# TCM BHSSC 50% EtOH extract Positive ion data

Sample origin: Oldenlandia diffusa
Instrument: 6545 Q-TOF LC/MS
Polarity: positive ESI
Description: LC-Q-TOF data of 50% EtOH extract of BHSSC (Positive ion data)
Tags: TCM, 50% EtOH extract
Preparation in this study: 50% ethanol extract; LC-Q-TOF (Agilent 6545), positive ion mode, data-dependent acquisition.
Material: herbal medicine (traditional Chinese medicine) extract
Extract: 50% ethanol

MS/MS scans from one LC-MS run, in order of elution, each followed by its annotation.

Scan(id=1, retention_time_s=562, precursor=275.2007, precursor_charge="1+", MZ=[103.053,105.070,107.048,107.085,109.065,109.100,111.079,115.053,116.063,117.069,118.078,119.084,121.065,121.100,128.061,129.070,131.086,133.101,142.077,143.085,145.101,156.093,157.101,159.115], height=[0.07,1.00,0.07,0.10,0.09,0.06,0.06,0.12,0.04,0.34,0.05,0.25,0.06,0.07,0.04,0.06,0.18,0.20,0.11,0.14,0.12,0.05,0.08,0.11], annotation=["","C8H9+","C7H7O+","C8H11+","C7H9O+","C8H13+","C7H11O+","","","C9H9+","","C9H11+","","","","C10H9+","C10H11+","","C11H10+•","C11H11+","C11H13+","","C12H13+",""])
Annotation: Ion formula C18H27O2+; adduct and structure open.

Scan(id=2, retention_time_s=563, precursor=309.2061, precursor_charge="1+", MZ=[105.070,107.084,109.029,109.065,113.059,116.063,117.067,121.065,123.044,125.015,128.060,129.070,131.084,133.065,135.114,141.070,143.087,149.094,155.083,157.070,161.094,171.120,171.137,178.076,180.092,193.123,249.162,263.115], height=[0.38,0.38,0.10,0.22,1.00,0.14,0.20,0.21,0.13,0.09,0.07,0.19,0.17,0.10,0.10,0.08,0.08,0.14,0.09,0.08,0.16,0.20,0.07,0.12,0.14,0.14,0.09,0.10], annotation=["C8H9+","","C6H5O2+","C7H9O+","C6H9O2+","","","C8H9O+","C7H7O2+","","","C10H9+","","C9H9O+","","C11H9+","","","","","","","C10H19O2+","","","","",""])
Annotation: Ion formula C18H29O4+; adduct and structure open.

Scan(id=3, retention_time_s=563, precursor=328.2484, precursor_charge="1+", MZ=[103.053,105.070,107.048,107.085,109.064,109.101,116.062,117.069,119.085,121.100,123.079,123.116,124.082,128.060,129.070,131.086,133.101,135.080,135.115,137.097,143.085,145.101,149.095,155.084,159.114,170.103,173.094,175.110], height=[0.06,1.00,0.09,0.62,0.20,0.15,0.07,0.39,0.49,0.28,0.11,0.05,0.05,0.05,0.16,0.28,0.25,0.04,0.07,0.04,0.09,0.15,0.06,0.04,0.07,0.04,0.04,0.04], annotation=["","C8H9+","C7H7O+","C8H11+","C7H9O+","C8H13+","","C9H9+","C9H11+","","C8H11O+","C9H15+","","","C10H9+","C10H11+","","C9H11O+","","","C11H11+","C11H13+","C10H13O+","C12H11+","","","",""])
Annotation: Ion C18H34NO4+, likely [M+NH4]+ of C18H30O4; structure open.

Scan(id=4, retention_time_s=563, precursor=275.2007, precursor_charge="1+", MZ=[103.053,105.070,107.085,109.063,111.079,115.054,117.070,119.085,121.100,128.061,129.070,131.085,133.101,135.079,135.115,142.077,143.085,144.092,145.101,155.085,156.092,158.107,159.116], height=[0.09,1.00,0.16,0.04,0.07,0.09,0.31,0.36,0.04,0.07,0.13,0.23,0.19,0.04,0.05,0.11,0.18,0.07,0.08,0.03,0.06,0.06,0.11], annotation=["C8H7+","C8H9+","C8H11+","","C7H11O+","C9H7+","C9H9+","C9H11+","","","C10H9+","C10H11+","","C9H11O+","","C11H10+•","C11H11+","","C11H13+","","","","C12H15+"])
Annotation: Ion formula C18H27O2+; adduct and structure open.

Scan(id=5, retention_time_s=564, precursor=275.2007, precursor_charge="1+", MZ=[103.054,104.062,105.070,107.049,107.085,111.081,115.054,116.062,117.069,118.077,119.084,121.062,128.061,129.068,130.076,131.085,133.100,142.078,143.085,144.092,145.100,147.116,153.070,157.100,158.107,159.118,171.114,184.125], height=[0.12,0.06,1.00,0.05,0.13,0.05,0.08,0.04,0.27,0.04,0.30,0.04,0.03,0.16,0.04,0.23,0.08,0.12,0.10,0.05,0.14,0.04,0.07,0.07,0.04,0.07,0.04,0.03], annotation=["C8H7+","","C8H9+","C7H7O+","C8H11+","C7H11O+","C9H7+","","C9H9+","","C9H11+","","","","","C10H11+","","C11H10+•","C11H11+","","C11H13+","C11H15+","","C12H13+","","","",""])
Annotation: Ion formula C18H27O2+; adduct and structure open.
